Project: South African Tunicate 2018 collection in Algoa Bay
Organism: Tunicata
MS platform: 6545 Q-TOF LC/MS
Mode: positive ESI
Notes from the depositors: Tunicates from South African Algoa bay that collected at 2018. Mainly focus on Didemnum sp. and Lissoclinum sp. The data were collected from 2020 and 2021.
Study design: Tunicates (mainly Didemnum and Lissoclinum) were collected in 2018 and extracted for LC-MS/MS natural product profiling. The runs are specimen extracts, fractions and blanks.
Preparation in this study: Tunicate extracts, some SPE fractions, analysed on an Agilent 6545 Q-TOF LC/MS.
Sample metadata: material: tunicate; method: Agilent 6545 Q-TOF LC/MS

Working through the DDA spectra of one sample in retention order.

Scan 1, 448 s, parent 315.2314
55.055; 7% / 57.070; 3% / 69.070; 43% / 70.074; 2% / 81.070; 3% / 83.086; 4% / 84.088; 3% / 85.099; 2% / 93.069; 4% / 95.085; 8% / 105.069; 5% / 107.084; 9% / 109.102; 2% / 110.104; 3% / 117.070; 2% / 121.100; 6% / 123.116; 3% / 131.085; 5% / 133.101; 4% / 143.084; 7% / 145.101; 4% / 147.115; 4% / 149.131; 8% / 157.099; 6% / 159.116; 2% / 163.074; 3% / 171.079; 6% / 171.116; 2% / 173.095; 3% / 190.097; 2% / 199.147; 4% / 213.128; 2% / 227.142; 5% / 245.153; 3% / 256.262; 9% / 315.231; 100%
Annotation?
The ion is C21H31O2+.
Annotated peaks: 55.055 C4H7+; 57.070 C4H9+; 69.070 C5H9+; 81.070 C6H9+; 83.086 C6H11+; 93.069 C7H9+; 95.085 C7H11+; 105.069 C8H9+; 117.070 C9H9+; 121.100 C9H13+; 131.085 C10H11+; 133.101 C10H13+; 145.101 C11H13+; 159.116 C12H15+; 171.116 C13H15+; 173.095 C12H13O+; 199.147 C15H19+; 213.128 C15H17O+; 227.142 C16H19O+ (loss of C5H12O); 245.153 C16H21O2+ (loss of C5H10); 315.231 C21H31O2+ precursor

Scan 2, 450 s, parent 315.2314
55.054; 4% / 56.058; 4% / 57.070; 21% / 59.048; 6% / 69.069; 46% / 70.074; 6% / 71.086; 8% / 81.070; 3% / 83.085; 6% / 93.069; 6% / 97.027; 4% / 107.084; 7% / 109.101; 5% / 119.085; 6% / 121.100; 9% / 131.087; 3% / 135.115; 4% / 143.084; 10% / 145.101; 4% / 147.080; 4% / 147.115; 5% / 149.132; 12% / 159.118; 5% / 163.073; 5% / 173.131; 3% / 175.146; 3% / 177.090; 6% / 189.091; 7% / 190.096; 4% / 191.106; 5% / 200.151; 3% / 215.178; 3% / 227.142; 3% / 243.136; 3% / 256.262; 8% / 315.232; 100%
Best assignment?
The ion is C21H31O2+.
Annotated peaks: 55.054 C4H7+; 57.070 C4H9+; 59.048 C3H7O+; 69.069 C5H9+; 71.086 C5H11+; 81.070 C6H9+; 83.085 C6H11+; 93.069 C7H9+; 109.101 C8H13+; 119.085 C9H11+; 121.100 C9H13+; 145.101 C11H13+; 147.080 C10H11O+; 149.132 C11H17+; 189.091 C12H13O2+; 191.106 C12H15O2+; 215.178 C16H23+; 227.142 C16H19O+ (loss of C5H12O); 315.232 C21H31O2+ precursor

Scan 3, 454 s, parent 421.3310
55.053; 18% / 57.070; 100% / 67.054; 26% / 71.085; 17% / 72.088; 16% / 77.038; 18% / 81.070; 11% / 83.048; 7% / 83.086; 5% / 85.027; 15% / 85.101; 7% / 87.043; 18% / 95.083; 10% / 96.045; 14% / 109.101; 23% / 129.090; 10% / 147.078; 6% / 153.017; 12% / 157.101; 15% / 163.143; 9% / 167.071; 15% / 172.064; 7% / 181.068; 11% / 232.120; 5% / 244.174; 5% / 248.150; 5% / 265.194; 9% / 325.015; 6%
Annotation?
The ion is C26H45O4+.
Annotated peaks: 55.053 C4H7+; 57.070 C4H9+; 67.054 C5H7+; 71.085 C5H11+; 77.038 C6H5+; 81.070 C6H9+; 83.048 C5H7O+; 83.086 C6H11+; 85.101 C6H13+; 87.043 C4H7O2+; 109.101 C8H13+; 129.090 C7H13O2+; 153.017 C7H5O4+; 157.101 C12H13+; 167.071 C9H11O3+

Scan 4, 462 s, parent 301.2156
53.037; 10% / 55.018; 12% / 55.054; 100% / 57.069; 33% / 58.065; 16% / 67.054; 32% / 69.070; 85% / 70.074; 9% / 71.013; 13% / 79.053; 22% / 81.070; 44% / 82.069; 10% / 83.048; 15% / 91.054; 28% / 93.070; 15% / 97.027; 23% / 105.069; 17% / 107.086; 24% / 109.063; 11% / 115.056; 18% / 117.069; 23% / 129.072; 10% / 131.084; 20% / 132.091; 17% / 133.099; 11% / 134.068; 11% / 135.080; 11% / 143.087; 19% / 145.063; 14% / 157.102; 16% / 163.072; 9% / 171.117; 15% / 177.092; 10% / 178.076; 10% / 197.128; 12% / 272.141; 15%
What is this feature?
The ion is C20H29O2+.
Annotated peaks: 55.018 C3H3O+; 55.054 C4H7+; 57.069 C4H9+; 67.054 C5H7+; 69.070 C5H9+; 71.013 C3H3O2+; 79.053 C6H7+; 81.070 C6H9+; 83.048 C5H7O+; 91.054 C7H7+; 93.070 C7H9+; 105.069 C8H9+; 107.086 C8H11+; 117.069 C9H9+; 135.080 C9H11O+; 157.102 C12H13+; 171.117 C13H15+; 177.092 C11H13O2+

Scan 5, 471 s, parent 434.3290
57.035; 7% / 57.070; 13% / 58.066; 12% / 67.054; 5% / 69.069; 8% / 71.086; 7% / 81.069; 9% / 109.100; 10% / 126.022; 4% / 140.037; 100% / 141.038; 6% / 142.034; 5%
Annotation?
C23H48NO4S+; most likely C23H47NO4S as [M+H]+. No structure assigned.
Chance of each structure for C23H47NO4S [M+H]+: 2-[icosanoyl(methyl)amino]ethanesulfonic acid, CCCCCCCCCCCCCCCCCCCC(=O)N(C)CCS(=O)(=O)O: 0.19; none of these: 0.81
Annotated peaks: 57.070 C4H9+; 58.066 C3H8N+; 67.054 C5H7+; 71.086 C5H11+; 126.022 C2H8NO3S+; 140.037 C3H10NO3S+

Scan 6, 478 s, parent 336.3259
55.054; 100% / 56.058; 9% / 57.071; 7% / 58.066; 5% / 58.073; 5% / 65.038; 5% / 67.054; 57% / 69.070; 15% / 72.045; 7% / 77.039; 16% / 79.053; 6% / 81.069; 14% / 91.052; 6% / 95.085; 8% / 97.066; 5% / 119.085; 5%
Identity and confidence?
The ion is C22H42NO+.
Annotated peaks: 55.054 C4H7+; 57.071 C4H9+; 58.066 C3H8N+; 65.038 C5H5+; 67.054 C5H7+; 69.070 C5H9+; 72.045 C3H6NO+; 77.039 C6H5+; 79.053 C6H7+; 81.069 C6H9+; 95.085 C7H11+; 97.066 C6H9O+; 119.085 C9H11+

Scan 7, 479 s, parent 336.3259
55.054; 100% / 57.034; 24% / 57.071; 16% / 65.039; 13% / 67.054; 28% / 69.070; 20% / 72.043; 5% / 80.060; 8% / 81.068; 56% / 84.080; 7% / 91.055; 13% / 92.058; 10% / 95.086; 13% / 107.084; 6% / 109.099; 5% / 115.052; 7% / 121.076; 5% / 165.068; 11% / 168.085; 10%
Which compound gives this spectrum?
The ion is C22H42NO+.
Annotated peaks: 55.054 C4H7+; 57.034 C3H5O+; 57.071 C4H9+; 65.039 C5H5+; 67.054 C5H7+; 69.070 C5H9+; 72.043 C3H6NO+; 84.080 C5H10N+; 91.055 C7H7+; 95.086 C7H11+

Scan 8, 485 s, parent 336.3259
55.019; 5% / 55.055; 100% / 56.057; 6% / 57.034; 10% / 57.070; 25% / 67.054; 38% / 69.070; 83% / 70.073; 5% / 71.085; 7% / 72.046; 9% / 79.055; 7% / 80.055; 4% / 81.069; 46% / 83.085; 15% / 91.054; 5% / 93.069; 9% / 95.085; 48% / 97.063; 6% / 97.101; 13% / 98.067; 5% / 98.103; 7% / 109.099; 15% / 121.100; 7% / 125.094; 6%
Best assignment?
The ion is C22H42NO+.
Annotated peaks: 55.055 C4H7+; 57.034 C3H5O+; 57.070 C4H9+; 67.054 C5H7+; 69.070 C5H9+; 71.085 C5H11+; 79.055 C6H7+; 81.069 C6H9+; 83.085 C6H11+; 91.054 C7H7+; 95.085 C7H11+; 97.101 C7H13+

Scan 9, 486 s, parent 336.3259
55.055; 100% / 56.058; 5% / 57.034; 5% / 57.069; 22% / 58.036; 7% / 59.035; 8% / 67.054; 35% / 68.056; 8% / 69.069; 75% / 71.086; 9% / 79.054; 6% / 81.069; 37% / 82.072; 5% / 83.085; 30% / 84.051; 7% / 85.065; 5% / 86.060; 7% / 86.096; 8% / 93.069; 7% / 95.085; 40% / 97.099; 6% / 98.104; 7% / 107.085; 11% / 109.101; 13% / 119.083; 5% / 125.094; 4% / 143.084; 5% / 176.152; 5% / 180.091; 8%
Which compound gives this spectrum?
The ion is C22H42NO+.
Annotated peaks: 55.055 C4H7+; 57.034 C3H5O+; 57.069 C4H9+; 67.054 C5H7+; 69.069 C5H9+; 71.086 C5H11+; 79.054 C6H7+; 81.069 C6H9+; 83.085 C6H11+; 85.065 C5H9O+; 86.060 C4H8NO+; 86.096 C5H12N+; 93.069 C7H9+; 95.085 C7H11+; 107.085 C8H11+; 109.101 C8H13+

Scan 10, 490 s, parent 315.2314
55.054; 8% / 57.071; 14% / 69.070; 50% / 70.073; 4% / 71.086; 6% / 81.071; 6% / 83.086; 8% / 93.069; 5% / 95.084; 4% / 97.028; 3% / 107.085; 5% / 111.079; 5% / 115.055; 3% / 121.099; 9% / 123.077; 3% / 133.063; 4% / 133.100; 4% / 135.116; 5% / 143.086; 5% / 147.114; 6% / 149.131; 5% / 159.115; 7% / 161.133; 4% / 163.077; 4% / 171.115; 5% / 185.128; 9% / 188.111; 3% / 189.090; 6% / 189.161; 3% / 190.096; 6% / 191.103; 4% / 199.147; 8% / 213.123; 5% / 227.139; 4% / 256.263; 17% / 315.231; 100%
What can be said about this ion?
The ion is C21H31O2+.
Annotated peaks: 55.054 C4H7+; 57.071 C4H9+; 69.070 C5H9+; 71.086 C5H11+; 83.086 C6H11+; 97.028 C5H5O2+; 107.085 C8H11+; 115.055 C9H7+; 135.116 C10H15+; 143.086 C11H11+; 149.131 C11H17+; 161.133 C12H17+; 189.090 C12H13O2+; 315.231 C21H31O2+ precursor

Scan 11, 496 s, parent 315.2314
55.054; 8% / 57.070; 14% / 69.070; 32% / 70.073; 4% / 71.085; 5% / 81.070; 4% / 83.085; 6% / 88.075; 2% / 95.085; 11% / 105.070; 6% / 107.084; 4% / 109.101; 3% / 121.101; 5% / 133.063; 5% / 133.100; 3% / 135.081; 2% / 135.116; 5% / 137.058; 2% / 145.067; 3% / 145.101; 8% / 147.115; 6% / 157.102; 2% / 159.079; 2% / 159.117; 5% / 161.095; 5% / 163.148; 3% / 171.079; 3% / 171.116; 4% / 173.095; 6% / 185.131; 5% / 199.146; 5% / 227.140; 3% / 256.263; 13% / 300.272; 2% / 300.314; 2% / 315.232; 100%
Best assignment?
The ion is C21H31O2+.
Annotated peaks: 55.054 C4H7+; 57.070 C4H9+; 69.070 C5H9+; 71.085 C5H11+; 81.070 C6H9+; 83.085 C6H11+; 95.085 C7H11+; 105.070 C8H9+; 107.084 C8H11+; 109.101 C8H13+; 121.101 C9H13+; 135.081 C9H11O+; 145.101 C11H13+; 157.102 C12H13+; 159.117 C12H15+; 161.095 C11H13O+; 163.148 C12H19+; 171.116 C13H15+; 173.095 C12H13O+; 315.232 C21H31O2+ precursor

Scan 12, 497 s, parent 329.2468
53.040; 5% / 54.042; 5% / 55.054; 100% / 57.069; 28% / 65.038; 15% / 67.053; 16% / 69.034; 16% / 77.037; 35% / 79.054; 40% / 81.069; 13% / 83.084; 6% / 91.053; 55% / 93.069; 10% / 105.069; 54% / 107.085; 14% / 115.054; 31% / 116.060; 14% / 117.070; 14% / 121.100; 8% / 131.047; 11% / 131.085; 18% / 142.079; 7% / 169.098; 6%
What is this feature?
The ion is C22H33O2+.
Annotated peaks: 55.054 C4H7+; 57.069 C4H9+; 65.038 C5H5+; 67.053 C5H7+; 69.034 C4H5O+; 79.054 C6H7+; 81.069 C6H9+; 91.053 C7H7+; 93.069 C7H9+; 105.069 C8H9+; 107.085 C8H11+; 115.054 C9H7+; 117.070 C9H9+; 121.100 C9H13+; 131.085 C10H11+

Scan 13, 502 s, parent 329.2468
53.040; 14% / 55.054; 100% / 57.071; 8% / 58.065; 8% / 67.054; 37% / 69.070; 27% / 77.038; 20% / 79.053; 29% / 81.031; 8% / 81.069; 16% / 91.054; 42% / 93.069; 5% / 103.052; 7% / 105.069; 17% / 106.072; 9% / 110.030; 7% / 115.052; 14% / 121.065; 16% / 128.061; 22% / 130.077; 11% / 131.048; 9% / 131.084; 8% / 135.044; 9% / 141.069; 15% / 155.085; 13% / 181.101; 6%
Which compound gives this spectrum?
The ion is C22H33O2+.
Annotated peaks: 55.054 C4H7+; 57.071 C4H9+; 67.054 C5H7+; 69.070 C5H9+; 77.038 C6H5+; 81.069 C6H9+; 91.054 C7H7+; 121.065 C8H9O+; 128.061 C10H8+•; 130.077 C10H10+•; 135.044 C8H7O2+; 155.085 C12H11+

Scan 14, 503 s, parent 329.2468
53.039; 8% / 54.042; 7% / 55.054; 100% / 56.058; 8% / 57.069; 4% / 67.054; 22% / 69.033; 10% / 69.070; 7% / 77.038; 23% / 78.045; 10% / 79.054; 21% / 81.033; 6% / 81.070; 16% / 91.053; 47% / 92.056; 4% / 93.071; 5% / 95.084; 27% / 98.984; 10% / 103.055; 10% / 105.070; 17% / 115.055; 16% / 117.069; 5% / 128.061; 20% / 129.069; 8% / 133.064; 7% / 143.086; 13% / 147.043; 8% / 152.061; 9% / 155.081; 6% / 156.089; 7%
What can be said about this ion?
The ion is C22H33O2+.
Annotated peaks: 53.039 C4H5+; 55.054 C4H7+; 57.069 C4H9+; 67.054 C5H7+; 69.033 C4H5O+; 69.070 C5H9+; 77.038 C6H5+; 79.054 C6H7+; 81.033 C5H5O+; 81.070 C6H9+; 91.053 C7H7+; 93.071 C7H9+; 103.055 C8H7+; 105.070 C8H9+; 115.055 C9H7+; 128.061 C10H8+•; 129.069 C10H9+; 133.064 C9H9O+; 143.086 C11H11+; 147.043 C9H7O2+

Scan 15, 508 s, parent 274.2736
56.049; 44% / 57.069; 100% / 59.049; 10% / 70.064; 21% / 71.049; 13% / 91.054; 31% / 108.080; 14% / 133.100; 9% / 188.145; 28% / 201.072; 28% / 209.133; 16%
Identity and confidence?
The ion is C16H36NO2+. Class: Fatty Acyls.
Annotated peaks: 57.069 C4H9+; 59.049 C3H7O+; 71.049 C4H7O+

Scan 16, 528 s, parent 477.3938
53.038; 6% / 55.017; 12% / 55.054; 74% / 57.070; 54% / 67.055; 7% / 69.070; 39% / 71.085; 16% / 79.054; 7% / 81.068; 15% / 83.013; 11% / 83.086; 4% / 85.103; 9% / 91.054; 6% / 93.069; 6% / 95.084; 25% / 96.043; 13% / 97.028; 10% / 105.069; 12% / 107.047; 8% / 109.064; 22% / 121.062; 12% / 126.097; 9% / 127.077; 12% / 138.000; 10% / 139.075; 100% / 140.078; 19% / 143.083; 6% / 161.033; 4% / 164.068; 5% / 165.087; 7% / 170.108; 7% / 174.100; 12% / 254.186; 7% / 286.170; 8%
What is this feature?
The ion is C30H53O4+.
Annotated peaks: 53.038 C4H5+; 55.017 C3H3O+; 55.054 C4H7+; 57.070 C4H9+; 67.055 C5H7+; 69.070 C5H9+; 71.085 C5H11+; 79.054 C6H7+; 83.013 C4H3O2+; 83.086 C6H11+; 91.054 C7H7+; 93.069 C7H9+; 97.028 C5H5O2+; 105.069 C8H9+; 109.064 C7H9O+; 139.075 C8H11O2+

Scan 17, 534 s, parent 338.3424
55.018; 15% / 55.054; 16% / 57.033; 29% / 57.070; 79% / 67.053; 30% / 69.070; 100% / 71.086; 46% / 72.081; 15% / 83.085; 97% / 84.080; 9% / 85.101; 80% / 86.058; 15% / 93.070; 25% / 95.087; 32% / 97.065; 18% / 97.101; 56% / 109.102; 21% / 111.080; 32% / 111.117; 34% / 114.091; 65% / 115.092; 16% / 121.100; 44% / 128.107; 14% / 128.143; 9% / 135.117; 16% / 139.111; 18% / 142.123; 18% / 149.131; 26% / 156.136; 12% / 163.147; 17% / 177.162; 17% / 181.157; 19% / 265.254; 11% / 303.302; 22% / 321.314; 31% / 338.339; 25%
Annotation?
The ion is C22H44NO+. May be an in-source fragment.
Annotated peaks: 55.018 C3H3O+; 55.054 C4H7+; 57.033 C3H5O+; 57.070 C4H9+; 69.070 C5H9+; 71.086 C5H11+; 72.081 C4H10N+; 83.085 C6H11+; 84.080 C5H10N+; 85.101 C6H13+; 93.070 C7H9+; 97.065 C6H9O+; 97.101 C7H13+; 109.102 C8H13+; 111.080 C7H11O+; 111.117 C8H15+; 114.091 C6H12NO+; 128.107 C7H14NO+; 128.143 C8H18N+; 135.117 C10H15+; 139.111 C9H15O+; 142.123 C8H16NO+; 321.314 C22H41O+ (loss of NH3); 338.339 C22H44NO+ precursor

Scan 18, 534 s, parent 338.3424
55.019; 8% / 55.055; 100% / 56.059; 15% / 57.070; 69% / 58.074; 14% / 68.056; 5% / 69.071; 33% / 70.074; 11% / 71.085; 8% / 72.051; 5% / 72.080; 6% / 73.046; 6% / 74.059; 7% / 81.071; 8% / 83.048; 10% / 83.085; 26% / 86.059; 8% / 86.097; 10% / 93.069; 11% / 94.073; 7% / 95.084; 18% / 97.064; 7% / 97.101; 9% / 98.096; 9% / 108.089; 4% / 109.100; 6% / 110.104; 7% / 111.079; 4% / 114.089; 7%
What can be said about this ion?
The ion is C22H44NO+. May be an in-source fragment.
Annotated peaks: 55.055 C4H7+; 57.070 C4H9+; 69.071 C5H9+; 71.085 C5H11+; 72.080 C4H10N+; 81.071 C6H9+; 83.048 C5H7O+; 83.085 C6H11+; 86.059 C4H8NO+; 86.097 C5H12N+; 95.084 C7H11+; 97.064 C6H9O+; 97.101 C7H13+; 98.096 C6H12N+
